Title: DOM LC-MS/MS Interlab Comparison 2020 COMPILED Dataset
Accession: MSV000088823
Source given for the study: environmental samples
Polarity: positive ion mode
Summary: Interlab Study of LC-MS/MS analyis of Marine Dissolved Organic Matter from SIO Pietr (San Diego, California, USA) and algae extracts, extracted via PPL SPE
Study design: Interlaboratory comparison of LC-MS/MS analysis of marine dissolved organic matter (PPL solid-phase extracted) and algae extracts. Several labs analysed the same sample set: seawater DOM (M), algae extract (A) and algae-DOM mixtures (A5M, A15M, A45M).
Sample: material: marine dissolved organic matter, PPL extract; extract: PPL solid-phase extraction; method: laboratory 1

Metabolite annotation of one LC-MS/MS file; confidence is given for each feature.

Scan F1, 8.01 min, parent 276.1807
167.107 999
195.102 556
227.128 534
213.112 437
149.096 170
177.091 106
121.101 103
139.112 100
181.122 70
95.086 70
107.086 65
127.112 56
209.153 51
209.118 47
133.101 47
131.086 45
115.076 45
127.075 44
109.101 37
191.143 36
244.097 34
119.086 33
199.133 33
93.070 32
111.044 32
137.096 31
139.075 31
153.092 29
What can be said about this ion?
Ion formula C13H26NO5+; adduct and structure open. Estimated probability 1.00.
Peaks:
95.086 C7H11+ (loss of C6H15NO5)
107.086 C8H11+ (loss of C5H15NO5)
115.076 C6H11O2+ (loss of C7H15NO3)
121.101 C9H13+ (loss of C4H13NO5)
127.075 C7H11O2+ (loss of C6H15NO3)
127.112 C8H15O+ (loss of C5H11NO4)
131.086 C10H11+ (loss of C3H15NO5)
133.101 C10H13+ (loss of C3H13NO5)
139.112 C9H15O+ (loss of C4H11NO4)
149.096 C10H13O+ (loss of C3H13NO4)
167.107 C10H15O2+ (loss of C3H11NO3)
177.091 C11H13O2+ (loss of C2H13NO3)
181.122 C11H17O2+ (loss of C2H9NO3)
195.102 C11H15O3+ (loss of C2H11NO2)
209.118 C12H17O3+ (loss of CH9NO2)
213.112 C11H17O4+ (loss of C2H9NO)
227.128 C12H19O4+ (loss of CH7NO)

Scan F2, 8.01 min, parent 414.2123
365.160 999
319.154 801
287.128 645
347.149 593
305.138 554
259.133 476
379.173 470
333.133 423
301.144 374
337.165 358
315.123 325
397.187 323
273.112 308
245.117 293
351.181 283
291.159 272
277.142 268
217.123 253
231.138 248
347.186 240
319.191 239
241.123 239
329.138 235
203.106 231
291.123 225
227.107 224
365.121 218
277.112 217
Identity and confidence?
C20H32NO8+; most likely C20H28O8 as [M+NH4]+. No structure assigned. Estimated probability 0.97.
Peaks:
203.106 C13H15O2+
217.123 C14H17O2+ (loss of C6H15NO6)
227.107 C15H15O2+ (loss of C5H17NO6)
231.138 C15H19O2+ (loss of C5H13NO6)
287.128 C17H19O4+ (loss of C3H13NO4)
291.159 C17H23O4+ (loss of C3H9NO4)
301.144 C18H21O4+ (loss of C2H11NO4)
305.138 C17H21O5+ (loss of C3H11NO3)
315.123 C18H19O5+ (loss of C2H13NO3)
319.154 C18H23O5+ (loss of C2H9NO3)
319.191 C19H27O4+ (loss of CH5NO4)
329.138 C19H21O5+ (loss of CH11NO3)
333.133 C18H21O6+ (loss of C2H11NO2)
337.165 C18H25O6+ (loss of C2H7NO2)
347.149 C19H23O6+ (loss of CH9NO2)
351.181 C19H27O6+ (loss of CH5NO2)
365.160 C19H25O7+ (loss of CH7NO)

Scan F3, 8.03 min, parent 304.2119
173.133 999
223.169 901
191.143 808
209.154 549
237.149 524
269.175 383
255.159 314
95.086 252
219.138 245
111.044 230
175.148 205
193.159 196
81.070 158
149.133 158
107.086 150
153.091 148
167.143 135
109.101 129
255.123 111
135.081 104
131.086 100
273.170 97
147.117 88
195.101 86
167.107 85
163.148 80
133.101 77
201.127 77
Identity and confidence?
C15H30NO5+; most likely C15H26O5 as [M+NH4]+. No structure assigned. Estimated probability 0.99.
Peaks:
81.070 C6H9+
95.086 C7H11+
107.086 C8H11+ (loss of C7H19NO5)
109.101 C8H13+ (loss of C7H17NO5)
111.044 C6H7O2+ (loss of C9H23NO3)
131.086 C10H11+ (loss of C5H19NO5)
133.101 C10H13+ (loss of C5H17NO5)
135.081 C9H11O+ (loss of C6H19NO4)
147.117 C11H15+ (loss of C4H15NO5)
149.133 C11H17+ (loss of C4H13NO5)
153.091 C9H13O2+ (loss of C6H17NO3)
163.148 C12H19+ (loss of C3H11NO5)
167.107 C10H15O2+ (loss of C5H15NO3)
167.143 C11H19O+ (loss of C4H11NO4)
173.133 C13H17+ (loss of C2H13NO5)
175.148 C13H19+ (loss of C2H11NO5)
191.143 C13H19O+ (loss of C2H11NO4)
193.159 C13H21O+ (loss of C2H9NO4)
201.127 C14H17O+ (loss of CH13NO4)
209.154 C13H21O2+ (loss of C2H9NO3)
219.138 C14H19O2+ (loss of CH11NO3)
223.169 C14H23O2+ (loss of CH7NO3)
237.149 C14H21O3+ (loss of CH9NO2)
255.159 C14H23O4+ (loss of CH7NO)
269.175 C15H25O4+ (loss of H2O + NH3)
273.170 C14H25O5+ (loss of CH5N)

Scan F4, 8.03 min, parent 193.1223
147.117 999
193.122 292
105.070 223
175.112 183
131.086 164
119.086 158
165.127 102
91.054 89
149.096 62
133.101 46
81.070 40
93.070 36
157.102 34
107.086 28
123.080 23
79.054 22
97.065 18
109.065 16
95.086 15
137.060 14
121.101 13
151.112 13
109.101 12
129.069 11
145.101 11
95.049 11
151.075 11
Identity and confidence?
Ion formula C12H17O2+; adduct and structure open. Estimated probability 1.00.
Peaks:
91.054 C7H7+ (loss of C5H10O2)
105.070 C8H9+ (loss of C4H8O2)
119.086 C9H11+ (loss of C3H6O2)
131.086 C10H11+ (loss of C2H6O2)
133.101 C10H13+ (loss of C2H4O2)
147.117 C11H15+ (loss of CH2O2)
149.096 C10H13O+ (loss of C2H4O)
165.127 C11H17O+ (loss of CO)
175.112 C12H15O+ (loss of H2O)
193.122 C12H17O2+ (precursor)

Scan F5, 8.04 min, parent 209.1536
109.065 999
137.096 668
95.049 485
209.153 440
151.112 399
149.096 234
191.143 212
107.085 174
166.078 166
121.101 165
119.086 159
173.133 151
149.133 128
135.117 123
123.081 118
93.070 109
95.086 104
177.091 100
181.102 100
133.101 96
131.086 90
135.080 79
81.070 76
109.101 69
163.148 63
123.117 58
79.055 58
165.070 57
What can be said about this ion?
Ion formula C13H21O2+; adduct and structure open. May be an in-source fragment. Estimated probability 1.00.
Peaks:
79.055 C6H7+ (loss of C7H14O2)
81.070 C6H9+ (loss of C7H12O2)
93.070 C7H9+ (loss of C6H12O2)
95.049 C6H7O+ (loss of C7H14O)
95.086 C7H11+ (loss of C6H10O2)
107.085 C8H11+ (loss of C5H10O2)
109.065 C7H9O+ (loss of C6H12O)
109.101 C8H13+ (loss of C5H8O2)
119.086 C9H11+ (loss of C4H10O2)
121.101 C9H13+ (loss of C4H8O2)
123.081 C8H11O+ (loss of C5H10O)
123.117 C9H15+ (loss of C4H6O2)
131.086 C10H11+ (loss of C3H10O2)
133.101 C10H13+ (loss of C3H8O2)
135.080 C9H11O+ (loss of C4H10O)
135.117 C10H15+ (loss of C3H6O2)
137.096 C9H13O+ (loss of C4H8O)
149.096 C10H13O+ (loss of C3H8O)
149.133 C11H17+ (loss of C2H4O2)
151.112 C10H15O+ (loss of C3H6O)
163.148 C12H19+ (loss of CH2O2)
173.133 C13H17+ (loss of 2 H2O)
191.143 C13H19O+ (loss of H2O)
209.153 C13H21O2+ (precursor)

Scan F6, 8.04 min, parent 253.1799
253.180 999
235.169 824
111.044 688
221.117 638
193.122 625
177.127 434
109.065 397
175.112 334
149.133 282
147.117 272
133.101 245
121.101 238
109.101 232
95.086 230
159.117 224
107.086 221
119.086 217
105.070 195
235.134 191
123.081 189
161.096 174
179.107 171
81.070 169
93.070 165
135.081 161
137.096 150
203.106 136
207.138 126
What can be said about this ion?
Ion formula C15H25O3+; adduct and structure open. Estimated probability 1.00.
Peaks:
81.070 C6H9+ (loss of C9H16O3)
93.070 C7H9+ (loss of C8H16O3)
95.086 C7H11+ (loss of C8H14O3)
105.070 C8H9+ (loss of C7H16O3)
107.086 C8H11+ (loss of C7H14O3)
109.065 C7H9O+ (loss of C8H16O2)
109.101 C8H13+ (loss of C7H12O3)
111.044 C6H7O2+ (loss of C9H18O)
119.086 C9H11+ (loss of C6H14O3)
121.101 C9H13+ (loss of C6H12O3)
123.081 C8H11O+ (loss of C7H14O2)
133.101 C10H13+ (loss of C5H12O3)
135.081 C9H11O+ (loss of C6H14O2)
137.096 C9H13O+ (loss of C6H12O2)
147.117 C11H15+ (loss of C4H10O3)
149.133 C11H17+ (loss of C4H8O3)
159.117 C12H15+ (loss of C3H10O3)
175.112 C12H15O+ (loss of C3H10O2)
177.127 C12H17O+ (loss of C3H8O2)
179.107 C11H15O2+ (loss of C4H10O)
193.122 C12H17O2+ (loss of C3H8O)
207.138 C13H19O2+ (loss of C2H6O)
235.169 C15H23O2+ (loss of H2O)
253.180 C15H25O3+ (precursor)

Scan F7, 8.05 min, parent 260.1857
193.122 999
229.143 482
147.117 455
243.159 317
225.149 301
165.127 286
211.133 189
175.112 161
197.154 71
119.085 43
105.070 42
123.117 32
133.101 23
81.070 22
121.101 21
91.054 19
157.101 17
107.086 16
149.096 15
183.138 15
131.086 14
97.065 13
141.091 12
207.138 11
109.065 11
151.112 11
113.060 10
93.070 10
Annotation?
Ion formula C13H26NO4+; adduct and structure open. Estimated probability 1.00.
Peaks:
105.070 C8H9+ (loss of C5H17NO4)
119.085 C9H11+ (loss of C4H15NO4)
147.117 C11H15+ (loss of C2H11NO4)
165.127 C11H17O+ (loss of C2H9NO3)
175.112 C12H15O+ (loss of CH11NO3)
193.122 C12H17O2+ (loss of CH9NO2)
197.154 C12H21O2+ (loss of CH5NO2)
211.133 C12H19O3+ (loss of CH7NO)
225.149 C13H21O3+ (loss of H2O + NH3)
229.143 C12H21O4+ (loss of CH5N)
243.159 C13H23O4+ (loss of NH3)

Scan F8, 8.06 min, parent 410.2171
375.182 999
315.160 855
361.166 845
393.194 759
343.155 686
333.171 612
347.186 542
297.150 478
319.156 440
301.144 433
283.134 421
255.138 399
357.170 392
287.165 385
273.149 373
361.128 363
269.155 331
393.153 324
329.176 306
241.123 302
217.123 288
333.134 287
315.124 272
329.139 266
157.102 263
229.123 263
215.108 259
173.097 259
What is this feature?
C21H32NO7+; most likely C21H28O7 as [M+NH4]+. No structure assigned. Estimated probability 0.96.
Peaks:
157.102 C12H13+
173.097 C12H13O+
215.108 C14H15O2+ (loss of C7H17NO5)
217.123 C14H17O2+ (loss of C7H15NO5)
229.123 C15H17O2+ (loss of C6H15NO5)
269.155 C18H21O2+ (loss of C3H11NO5)
273.149 C17H21O3+ (loss of C4H11NO4)
283.134 C18H19O3+ (loss of C3H13NO4)
287.165 C18H23O3+ (loss of C3H9NO4)
297.150 C19H21O3+ (loss of C2H11NO4)
301.144 C18H21O4+ (loss of C3H11NO3)
315.124 C18H19O5+ (loss of C3H13NO2)
315.160 C19H23O4+ (loss of C2H9NO3)
329.139 C19H21O5+ (loss of C2H11NO2)
329.176 C20H25O4+ (loss of CH7NO3)
333.134 C18H21O6+ (loss of C3H11NO)
347.186 C20H27O5+ (loss of CH5NO2)
357.170 C21H25O5+ (loss of 2 H2O + NH3)
375.182 C21H27O6+ (loss of H2O + NH3)

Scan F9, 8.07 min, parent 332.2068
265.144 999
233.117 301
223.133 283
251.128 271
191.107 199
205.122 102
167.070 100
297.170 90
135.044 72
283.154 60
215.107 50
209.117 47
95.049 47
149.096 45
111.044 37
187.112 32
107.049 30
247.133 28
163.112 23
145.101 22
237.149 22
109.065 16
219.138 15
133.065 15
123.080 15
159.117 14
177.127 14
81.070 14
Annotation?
C16H30NO6+; most likely C16H26O6 as [M+NH4]+. No structure assigned. Estimated probability 1.00.
Peaks:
95.049 C6H7O+
135.044 C8H7O2+ (loss of C8H23NO4)
149.096 C10H13O+ (loss of C6H17NO5)
167.070 C9H11O3+ (loss of C7H19NO3)
205.122 C13H17O2+ (loss of C3H13NO4)
215.107 C14H15O2+ (loss of C2H15NO4)
223.133 C13H19O3+ (loss of C3H11NO3)
233.117 C14H17O3+ (loss of C2H13NO3)
251.128 C14H19O4+ (loss of C2H11NO2)
265.144 C15H21O4+ (loss of CH9NO2)
283.154 C15H23O5+ (loss of CH7NO)
297.170 C16H25O5+ (loss of H2O + NH3)

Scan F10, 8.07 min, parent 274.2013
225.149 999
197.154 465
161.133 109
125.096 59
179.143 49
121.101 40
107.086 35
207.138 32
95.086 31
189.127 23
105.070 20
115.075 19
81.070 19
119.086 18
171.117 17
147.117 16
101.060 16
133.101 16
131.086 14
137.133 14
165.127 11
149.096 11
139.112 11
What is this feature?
Ion formula C14H28NO4+; adduct and structure open. Estimated probability 1.00.
Peaks:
121.101 C9H13+ (loss of C5H15NO4)
125.096 C8H13O+ (loss of C6H15NO3)
161.133 C12H17+ (loss of C2H11NO4)
179.143 C12H19O+ (loss of C2H9NO3)
197.154 C12H21O2+ (loss of C2H7NO2)
225.149 C13H21O3+ (loss of CH7NO)

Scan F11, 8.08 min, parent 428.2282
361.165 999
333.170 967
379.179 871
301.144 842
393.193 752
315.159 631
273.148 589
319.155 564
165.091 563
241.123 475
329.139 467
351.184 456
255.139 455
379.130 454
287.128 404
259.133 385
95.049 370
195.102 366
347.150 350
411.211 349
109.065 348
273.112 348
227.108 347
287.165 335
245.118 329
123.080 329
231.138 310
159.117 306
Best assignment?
C21H34NO8+; most likely C21H30O8 as [M+NH4]+. No structure assigned. Estimated probability 0.93.
Peaks:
95.049 C6H7O+
109.065 C7H9O+
123.080 C8H11O+
159.117 C12H15+
165.091 C10H13O2+
195.102 C11H15O3+
231.138 C15H19O2+ (loss of C6H15NO6)
287.165 C18H23O3+ (loss of C3H11NO5)
301.144 C18H21O4+ (loss of C3H13NO4)
315.159 C19H23O4+ (loss of C2H11NO4)
319.155 C18H23O5+ (loss of C3H11NO3)
329.139 C19H21O5+ (loss of C2H13NO3)
333.170 C19H25O5+ (loss of C2H9NO3)
347.150 C19H23O6+ (loss of C2H11NO2)
361.165 C20H25O6+ (loss of CH9NO2)

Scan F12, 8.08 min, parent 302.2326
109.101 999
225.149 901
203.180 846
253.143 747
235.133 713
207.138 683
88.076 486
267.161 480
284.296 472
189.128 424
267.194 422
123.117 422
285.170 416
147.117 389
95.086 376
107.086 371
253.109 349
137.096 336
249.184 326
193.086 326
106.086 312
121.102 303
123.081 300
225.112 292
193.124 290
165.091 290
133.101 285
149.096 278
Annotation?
Ion formula C16H32NO4+; adduct and structure open. Estimated probability 1.00.
Peaks:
95.086 C7H11+
107.086 C8H11+ (loss of C8H21NO4)
109.101 C8H13+ (loss of C8H19NO4)
121.102 C9H13+ (loss of C7H19NO4)
123.081 C8H11O+ (loss of C8H21NO3)
123.117 C9H15+ (loss of C7H17NO4)
133.101 C10H13+ (loss of C6H19NO4)
137.096 C9H13O+ (loss of C7H19NO3)
147.117 C11H15+ (loss of C5H17NO4)
149.096 C10H13O+ (loss of C6H19NO3)
165.091 C10H13O2+ (loss of C6H19NO2)
189.128 C13H17O+ (loss of C3H15NO3)
203.180 C15H23+ (loss of CH9NO4)
207.138 C13H19O2+ (loss of C3H13NO2)
225.149 C13H21O3+ (loss of C3H11NO)
249.184 C16H25O2+ (loss of 2 H2O + NH3)
